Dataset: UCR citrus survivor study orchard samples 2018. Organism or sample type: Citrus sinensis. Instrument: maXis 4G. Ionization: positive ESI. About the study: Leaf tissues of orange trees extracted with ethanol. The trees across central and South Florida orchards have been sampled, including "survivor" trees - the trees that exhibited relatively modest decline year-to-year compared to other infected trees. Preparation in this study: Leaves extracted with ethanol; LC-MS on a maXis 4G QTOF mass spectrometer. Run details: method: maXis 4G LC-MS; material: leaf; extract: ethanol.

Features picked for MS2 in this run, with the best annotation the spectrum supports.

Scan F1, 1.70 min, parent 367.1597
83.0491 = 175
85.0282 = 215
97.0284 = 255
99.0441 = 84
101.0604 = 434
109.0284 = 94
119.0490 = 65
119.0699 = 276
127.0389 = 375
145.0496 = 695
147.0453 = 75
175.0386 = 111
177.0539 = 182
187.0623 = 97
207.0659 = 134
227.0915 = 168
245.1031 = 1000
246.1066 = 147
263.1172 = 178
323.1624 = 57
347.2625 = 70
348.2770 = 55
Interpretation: Ion C15H27O10+, likely [M+H]+ of C15H26O10; structure open. Estimated probability 0.95.
Annotated peaks: 245.1031 = C11H17O6+; 177.0539 = C10H9O3+; 175.0386 = C10H7O3+; 145.0496 = C6H9O4+; 127.0389 = C6H7O3+; 119.0699 = C5H11O3+; 119.0490 = C8H7O+; 109.0284 = C6H5O2+; 101.0604 = C5H9O2+; 99.0441 = C5H7O2+; 97.0284 = C5H5O2+; 85.0282 = C4H5O2+; 83.0491 = C5H7O+

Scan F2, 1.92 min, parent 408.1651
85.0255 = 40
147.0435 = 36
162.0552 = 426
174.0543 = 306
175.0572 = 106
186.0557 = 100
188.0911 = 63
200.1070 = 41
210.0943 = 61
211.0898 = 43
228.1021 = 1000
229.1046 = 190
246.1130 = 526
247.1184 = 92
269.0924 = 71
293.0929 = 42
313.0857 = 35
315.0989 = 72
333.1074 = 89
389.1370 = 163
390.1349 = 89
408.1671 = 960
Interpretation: Ion C20H26NO8+, likely [M+H]+ of C20H25NO8; structure open. Estimated probability 0.93.
Annotated peaks: 408.1671 = C20H26NO8+ (precursor); 246.1130 = C14H16NO3+; 228.1021 = C14H14NO2+; 200.1070 = C13H14NO+; 188.0911 = C8H14NO4+; 186.0557 = C11H8NO2+; 174.0543 = C10H8NO2+; 162.0552 = C9H8NO2+

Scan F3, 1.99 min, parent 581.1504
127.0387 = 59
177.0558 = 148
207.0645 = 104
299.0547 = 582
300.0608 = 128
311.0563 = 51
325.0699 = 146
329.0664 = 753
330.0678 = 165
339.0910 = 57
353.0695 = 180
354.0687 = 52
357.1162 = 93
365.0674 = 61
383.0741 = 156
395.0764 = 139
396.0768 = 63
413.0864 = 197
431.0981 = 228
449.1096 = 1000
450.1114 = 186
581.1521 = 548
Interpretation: Ion formula C26H29O15+; adduct and structure open. Likely class: Flavonoids. Estimated probability 1.00.
Annotated peaks: 581.1521 = C26H29O15+ (precursor); 449.1096 = C21H21O11+; 431.0981 = C21H19O10+; 413.0864 = C21H17O9+; 329.0664 = C17H13O7+; 325.0699 = C18H13O6+; 311.0563 = C17H11O6+; 299.0547 = C16H11O6+; 207.0645 = C11H11O4+; 127.0387 = C6H7O3+

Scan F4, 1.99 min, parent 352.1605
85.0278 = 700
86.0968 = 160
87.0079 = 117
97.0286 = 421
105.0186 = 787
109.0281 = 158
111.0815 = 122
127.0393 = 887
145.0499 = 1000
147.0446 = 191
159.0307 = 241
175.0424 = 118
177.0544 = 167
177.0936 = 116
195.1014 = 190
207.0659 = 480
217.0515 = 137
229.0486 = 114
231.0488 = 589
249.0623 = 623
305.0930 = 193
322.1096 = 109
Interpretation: Ion formula C14H26NO9+; adduct and structure open. Estimated probability 0.99.
Annotated peaks: 207.0659 = C11H11O4+; 195.1014 = C11H15O3+; 177.0544 = C10H9O3+; 159.0307 = C9H5NO2+•; 147.0446 = C9H7O2+; 145.0499 = C6H9O4+; 127.0393 = C6H7O3+; 111.0815 = C7H11O+; 109.0281 = C6H5O2+; 105.0186 = C3H5O4+; 97.0286 = C5H5O2+; 87.0079 = C3H3O3+; 85.0278 = C4H5O2+

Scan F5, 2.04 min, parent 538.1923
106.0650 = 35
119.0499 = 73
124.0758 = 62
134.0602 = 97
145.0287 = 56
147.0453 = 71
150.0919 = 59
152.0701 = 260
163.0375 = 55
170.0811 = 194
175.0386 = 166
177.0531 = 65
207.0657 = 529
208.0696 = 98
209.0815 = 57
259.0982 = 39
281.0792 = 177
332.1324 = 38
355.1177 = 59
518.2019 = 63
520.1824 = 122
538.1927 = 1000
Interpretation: Ion C25H32NO12+, likely [M+H]+ of C25H31NO12; structure open. Estimated probability 0.96.
Annotated peaks: 538.1927 = C25H32NO12+ (precursor); 520.1824 = C25H30NO11+ (H2O lost); 355.1177 = C20H19O6+; 209.0815 = C11H13O4+; 207.0657 = C11H11O4+; 175.0386 = C10H7O3+; 170.0811 = C8H12NO3+; 152.0701 = C8H10NO2+; 150.0919 = C9H12NO+; 145.0287 = C9H5O2+; 134.0602 = C8H8NO+; 124.0758 = C7H10NO+; 119.0499 = C8H7O+; 106.0650 = C7H8N+
Possible structures for C25H31NO12 [M+H]+ (probability): COc1cc(C=CC(=O)OCC2OC(OCc3cnc(C)c(O)c3CO)C(O)C(O)C2O)cc(OC)c1O (in silico) 18%; something else 82%

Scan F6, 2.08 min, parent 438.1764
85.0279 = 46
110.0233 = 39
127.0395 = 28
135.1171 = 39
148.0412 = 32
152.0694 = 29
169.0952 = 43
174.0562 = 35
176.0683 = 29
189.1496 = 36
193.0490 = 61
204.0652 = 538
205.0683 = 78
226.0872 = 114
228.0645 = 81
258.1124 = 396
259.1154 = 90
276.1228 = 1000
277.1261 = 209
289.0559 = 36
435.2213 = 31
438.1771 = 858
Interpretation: Ion C21H28NO9+, likely [M+H]+ of C21H27NO9; structure open. Likely class: Quinolines and derivatives. Estimated probability 0.95.
Annotated peaks: 438.1771 = C21H28NO9+ (precursor); 276.1228 = C15H18NO4+; 258.1124 = C15H16NO3+; 226.0872 = C14H12NO2+; 204.0652 = C11H10NO3+; 193.0490 = C10H9O4+; 85.0279 = C4H5O2+

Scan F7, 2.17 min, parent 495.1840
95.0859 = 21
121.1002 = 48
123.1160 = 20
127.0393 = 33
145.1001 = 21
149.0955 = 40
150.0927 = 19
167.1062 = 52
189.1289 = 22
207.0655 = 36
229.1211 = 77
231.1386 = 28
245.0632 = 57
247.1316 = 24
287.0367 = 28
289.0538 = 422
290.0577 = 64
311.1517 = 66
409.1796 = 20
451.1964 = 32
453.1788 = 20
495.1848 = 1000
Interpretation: Ion C22H32NaO11+, likely [M+Na]+ of C22H32O11; structure open. Estimated probability 0.93.
Annotated peaks: 495.1848 = C22H32NaO11+ (precursor); 289.0538 = C9H14NaO9+; 287.0367 = C9H12NaO9+; 247.1316 = C13H20NaO3+; 245.0632 = C8H14NaO7+; 231.1386 = C15H19O2+; 207.0655 = C11H11O4+; 167.1062 = C10H15O2+; 149.0955 = C10H13O+; 127.0393 = C6H7O3+; 123.1160 = C9H15+; 95.0859 = C7H11+

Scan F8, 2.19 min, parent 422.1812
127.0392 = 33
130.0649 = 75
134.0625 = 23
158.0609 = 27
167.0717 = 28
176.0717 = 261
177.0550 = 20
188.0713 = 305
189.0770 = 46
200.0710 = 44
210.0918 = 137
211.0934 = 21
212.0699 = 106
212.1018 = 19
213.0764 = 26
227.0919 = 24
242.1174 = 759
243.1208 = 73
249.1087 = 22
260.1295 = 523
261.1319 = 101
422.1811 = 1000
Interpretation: Ion C21H28NO8+, likely [M+H]+ of C21H27NO8; structure open. Likely class: Quinolines and derivatives. Estimated probability 0.92.
Annotated peaks: 422.1811 = C21H28NO8+ (precursor); 242.1174 = C15H16NO2+; 212.0699 = C13H10NO2+; 210.0918 = C14H12NO+; 200.0710 = C12H10NO2+; 188.0713 = C11H10NO2+; 176.0717 = C10H10NO2+; 130.0649 = C9H8N+; 127.0392 = C6H7O3+
Possible structures for C21H27NO8 [M+H]+ (probability): COc1c2c(nc3ccccc13)OC(C)(C)C(OC1OC(CO)C(O)C(O)C1O)C2 (in silico) 12%; something else 88%

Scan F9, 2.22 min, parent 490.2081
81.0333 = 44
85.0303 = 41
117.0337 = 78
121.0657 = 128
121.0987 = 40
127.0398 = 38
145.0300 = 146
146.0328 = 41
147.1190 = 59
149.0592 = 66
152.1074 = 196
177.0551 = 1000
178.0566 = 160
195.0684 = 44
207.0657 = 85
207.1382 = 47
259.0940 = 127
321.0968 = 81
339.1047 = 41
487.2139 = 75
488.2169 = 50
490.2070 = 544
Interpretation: Ion C25H32NO9+, likely [M+H]+ of C25H31NO9; structure open. Estimated probability 0.92.
Annotated peaks: 490.2070 = C25H32NO9+ (precursor); 321.0968 = C16H17O7+; 207.1382 = C13H19O2+; 207.0657 = C11H11O4+; 177.0551 = C10H9O3+; 152.1074 = C9H14NO+; 149.0592 = C9H9O2+; 121.0657 = C8H9O+; 117.0337 = C8H5O+; 81.0333 = C5H5O+
Possible structures for C25H31NO9 [M+H]+ (probability): CNCCc1ccc(OC2OC(COC(=O)C=Cc3ccc(O)c(OC)c3)C(O)C(O)C2O)cc1 (in silico) 23%; something else 77%

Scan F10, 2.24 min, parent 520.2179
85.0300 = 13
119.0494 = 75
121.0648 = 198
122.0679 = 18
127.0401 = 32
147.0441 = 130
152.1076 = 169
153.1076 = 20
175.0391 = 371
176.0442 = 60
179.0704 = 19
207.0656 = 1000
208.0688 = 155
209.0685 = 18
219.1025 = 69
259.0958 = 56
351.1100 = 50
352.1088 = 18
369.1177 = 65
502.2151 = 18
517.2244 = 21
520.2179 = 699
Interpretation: Ion C26H34NO10+, likely [M+H]+ of C26H33NO10; structure open. Likely class: Cinnamic acids and derivatives. Estimated probability 0.98.
Annotated peaks: 520.2179 = C26H34NO10+ (precursor); 369.1177 = C17H21O9+; 259.0958 = C15H15O4+; 219.1025 = C13H15O3+; 207.0656 = C11H11O4+; 175.0391 = C10H7O3+; 152.1076 = C9H14NO+; 147.0441 = C9H7O2+; 121.0648 = C8H9O+; 119.0494 = C8H7O+
Possible structures for C26H33NO10 [M+H]+ (probability): CNCCc1ccc(OC2OC(COC(=O)C=Cc3cc(OC)c(O)c(OC)c3)C(O)C(O)C2O)cc1 (in silico) 21%; something else 79%

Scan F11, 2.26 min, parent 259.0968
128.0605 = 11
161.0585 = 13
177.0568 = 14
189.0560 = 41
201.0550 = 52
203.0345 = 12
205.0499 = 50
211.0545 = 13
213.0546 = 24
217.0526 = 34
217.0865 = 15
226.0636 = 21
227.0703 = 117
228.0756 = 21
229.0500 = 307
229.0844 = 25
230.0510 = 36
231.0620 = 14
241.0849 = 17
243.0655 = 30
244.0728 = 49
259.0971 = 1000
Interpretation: Ion formula C15H15O4+; adduct and structure open. Estimated probability 1.00.
Annotated peaks: 259.0971 = C15H15O4+ (precursor); 244.0728 = C14H12O4+•; 243.0655 = C14H11O4+ (CH4 lost); 229.0500 = C13H9O4+ (C2H6 lost); 227.0703 = C14H11O3+ (CH4O lost); 217.0865 = C13H13O3+ (C2H2O lost); 213.0546 = C13H9O3+ (C2H6O lost); 205.0499 = C11H9O4+ (C4H6 lost); 201.0550 = C12H9O3+ (C3H6O lost)

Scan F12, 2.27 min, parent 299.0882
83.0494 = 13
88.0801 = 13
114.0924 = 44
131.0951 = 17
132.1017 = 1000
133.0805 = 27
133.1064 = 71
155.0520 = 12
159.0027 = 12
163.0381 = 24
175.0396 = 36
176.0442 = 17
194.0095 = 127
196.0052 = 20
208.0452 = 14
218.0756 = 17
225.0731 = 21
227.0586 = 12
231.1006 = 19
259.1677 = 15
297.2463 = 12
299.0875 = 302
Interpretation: Ion C13H19N2O2S2+, likely [M+H]+ of C13H18N2O2S2; structure open. Likely class: Benzothiazoles. Estimated probability 0.97.
Annotated peaks: 299.0875 = C13H19N2O2S2+ (precursor); 194.0095 = C9H8NS2+; 132.1017 = C6H14NO2+; 114.0924 = C6H12NO+
Possible structures for C13H18N2O2S2 [M+H]+ (probability): OCCN(CCO)CCSc1nc2ccccc2s1 (in silico) 21%; something else 79%

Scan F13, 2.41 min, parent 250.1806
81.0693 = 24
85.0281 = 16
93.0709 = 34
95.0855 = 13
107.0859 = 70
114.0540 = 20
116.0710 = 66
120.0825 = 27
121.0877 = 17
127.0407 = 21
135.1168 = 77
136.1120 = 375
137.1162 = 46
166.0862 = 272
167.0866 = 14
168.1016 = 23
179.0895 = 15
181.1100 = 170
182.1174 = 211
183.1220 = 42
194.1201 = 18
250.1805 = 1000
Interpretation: Ion C15H24NO2+, likely [M+H]+ of C15H23NO2; structure open. Likely class: Carboxylic acids and derivatives. Estimated probability 0.97.
Annotated peaks: 250.1805 = C15H24NO2+ (precursor); 182.1174 = C10H16NO2+ (C5H8 lost); 181.1100 = C10H15NO2+•; 168.1016 = C9H14NO2+ (C6H10 lost); 166.0862 = C9H12NO2+ (C6H12 lost); 136.1120 = C9H14N+; 135.1168 = C10H15+; 116.0710 = C5H10NO2+; 107.0859 = C8H11+; 93.0709 = C7H9+; 85.0281 = C4H5O2+; 81.0693 = C6H9+

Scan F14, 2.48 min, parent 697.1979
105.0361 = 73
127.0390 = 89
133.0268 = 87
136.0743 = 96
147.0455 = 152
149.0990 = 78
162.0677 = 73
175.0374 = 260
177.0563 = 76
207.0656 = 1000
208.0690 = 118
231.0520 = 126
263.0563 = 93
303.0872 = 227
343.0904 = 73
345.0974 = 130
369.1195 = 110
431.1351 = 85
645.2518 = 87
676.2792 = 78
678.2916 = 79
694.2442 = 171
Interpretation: Ion formula C31H37O18+; adduct and structure open. Estimated probability 0.96.
Annotated peaks: 431.1351 = C22H23O9+; 369.1195 = C17H21O9+; 345.0974 = C18H17O7+; 303.0872 = C16H15O6+; 263.0563 = C13H11O6+; 207.0656 = C11H11O4+; 127.0390 = C6H7O3+

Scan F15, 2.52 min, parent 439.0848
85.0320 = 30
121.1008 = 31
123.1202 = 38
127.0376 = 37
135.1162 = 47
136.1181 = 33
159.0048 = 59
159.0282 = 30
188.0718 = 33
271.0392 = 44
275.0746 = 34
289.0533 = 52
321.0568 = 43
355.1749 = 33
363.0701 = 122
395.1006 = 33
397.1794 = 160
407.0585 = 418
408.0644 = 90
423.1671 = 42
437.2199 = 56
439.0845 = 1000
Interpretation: Ion C17H20NaO12+, likely [M+Na]+ of C17H20O12; structure open. Estimated probability 0.95.
Annotated peaks: 439.0845 = C17H20NaO12+ (precursor); 407.0585 = C16H16NaO11+ (CH4O lost); 289.0533 = C9H14NaO9+; 275.0746 = C9H16NaO8+; 159.0282 = C6H7O5+; 159.0048 = C7H4NaO3+; 135.1162 = C10H15+; 127.0376 = C4H8NaO3+; 121.1008 = C9H13+

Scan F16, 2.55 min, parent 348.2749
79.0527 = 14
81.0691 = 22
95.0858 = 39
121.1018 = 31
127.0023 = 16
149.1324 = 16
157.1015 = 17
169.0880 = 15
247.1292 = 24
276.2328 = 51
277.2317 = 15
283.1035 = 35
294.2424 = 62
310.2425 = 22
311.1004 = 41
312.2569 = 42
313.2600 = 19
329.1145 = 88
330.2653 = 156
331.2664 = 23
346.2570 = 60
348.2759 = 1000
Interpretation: Ion C18H38NO5+, likely [M+H]+ of C18H37NO5; structure open. Estimated probability 0.93.
Annotated peaks: 348.2759 = C18H38NO5+ (precursor); 330.2653 = C18H36NO4+ (H2O lost); 294.2424 = C18H32NO2+ (3 H2O lost); 276.2328 = C18H30NO+ (H8O4 lost); 157.1015 = C12H13+; 149.1324 = C11H17+; 121.1018 = C9H13+; 95.0858 = C7H11+; 81.0691 = C6H9+

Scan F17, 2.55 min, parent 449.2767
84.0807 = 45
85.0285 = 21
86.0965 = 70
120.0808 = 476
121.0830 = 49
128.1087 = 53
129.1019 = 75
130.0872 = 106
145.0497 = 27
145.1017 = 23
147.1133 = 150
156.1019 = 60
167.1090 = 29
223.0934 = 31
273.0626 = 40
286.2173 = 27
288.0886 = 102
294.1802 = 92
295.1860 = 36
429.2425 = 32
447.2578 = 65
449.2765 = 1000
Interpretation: Ion C23H37N4O5+, likely [M+H]+ of C23H36N4O5; structure open. Estimated probability 0.95.
Annotated peaks: 449.2765 = C23H37N4O5+ (precursor); 286.2173 = C19H28NO+; 156.1019 = C8H14NO2+; 147.1133 = C6H15N2O2+; 145.1017 = C11H13+; 145.0497 = C6H9O4+; 130.0872 = C6H12NO2+; 129.1019 = C6H13N2O+; 120.0808 = C8H10N+; 86.0965 = C5H12N+; 85.0285 = C4H5O2+; 84.0807 = C5H10N+
Possible structures for C23H36N4O5 [M+H]+ (probability): CCC(C)C(NC(C)=O)C(=O)NC(Cc1ccccc1)C(=O)NC(CCCCN)C(=O)O (in silico) 12%; CC(=O)NC(CC(C)C)C(=O)NC(Cc1ccccc1)C(=O)NC(CCCCN)C(=O)O (in silico) 8%; something else 80%

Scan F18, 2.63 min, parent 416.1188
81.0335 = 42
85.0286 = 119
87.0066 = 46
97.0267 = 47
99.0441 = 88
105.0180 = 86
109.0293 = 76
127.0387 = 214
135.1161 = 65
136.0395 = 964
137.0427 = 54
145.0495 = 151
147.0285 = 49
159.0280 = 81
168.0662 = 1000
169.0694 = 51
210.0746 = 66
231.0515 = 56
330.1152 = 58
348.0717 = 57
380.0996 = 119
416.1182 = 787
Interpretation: Ion C17H22NO11+, likely [M+H]+ of C17H21NO11; structure open. Estimated probability 0.97.
Annotated peaks: 416.1182 = C17H22NO11+ (precursor); 348.0717 = C16H14NO8+ (CH8O3 lost); 168.0662 = C8H10NO3+; 159.0280 = C6H7O5+; 147.0285 = C5H7O5+; 145.0495 = C6H9O4+; 136.0395 = C7H6NO2+; 135.1161 = C10H15+; 127.0387 = C6H7O3+; 109.0293 = C6H5O2+; 105.0180 = C3H5O4+; 99.0441 = C5H7O2+; 85.0286 = C4H5O2+; 81.0335 = C5H5O+

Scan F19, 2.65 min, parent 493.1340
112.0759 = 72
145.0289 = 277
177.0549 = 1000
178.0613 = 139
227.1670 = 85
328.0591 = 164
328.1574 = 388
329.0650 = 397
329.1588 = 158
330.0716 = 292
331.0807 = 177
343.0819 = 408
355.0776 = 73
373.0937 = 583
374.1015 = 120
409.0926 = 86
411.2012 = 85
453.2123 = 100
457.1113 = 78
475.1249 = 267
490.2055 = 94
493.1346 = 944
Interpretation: Ion formula C23H25O12+; adduct and structure open. Estimated probability 0.98.
Annotated peaks: 493.1346 = C23H25O12+ (precursor); 475.1249 = C23H23O11+ (H2O lost); 409.0926 = C22H17O8+ (CH8O4 lost); 343.0819 = C18H15O7+; 331.0807 = C17H15O7+; 329.0650 = C17H13O7+; 328.0591 = C17H12O7+•; 177.0549 = C10H9O3+; 145.0289 = C9H5O2+

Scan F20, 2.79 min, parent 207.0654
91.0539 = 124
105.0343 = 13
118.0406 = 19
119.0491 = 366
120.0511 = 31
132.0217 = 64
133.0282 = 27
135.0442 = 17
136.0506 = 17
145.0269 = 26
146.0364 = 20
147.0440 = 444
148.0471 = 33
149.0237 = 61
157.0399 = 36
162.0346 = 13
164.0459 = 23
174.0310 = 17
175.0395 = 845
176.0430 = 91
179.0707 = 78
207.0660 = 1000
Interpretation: Ion formula C11H11O4+; adduct and structure open. Likely class: Cinnamic acids and derivatives. Estimated probability 1.00.
Annotated peaks: 207.0660 = C11H11O4+ (precursor); 179.0707 = C10H11O3+ (CO lost); 175.0395 = C10H7O3+ (CH4O lost); 149.0237 = C8H5O3+ (C3H6O lost); 147.0440 = C9H7O2+ (C2H4O2 lost); 119.0491 = C8H7O+ (C3H4O3 lost); 91.0539 = C7H7+
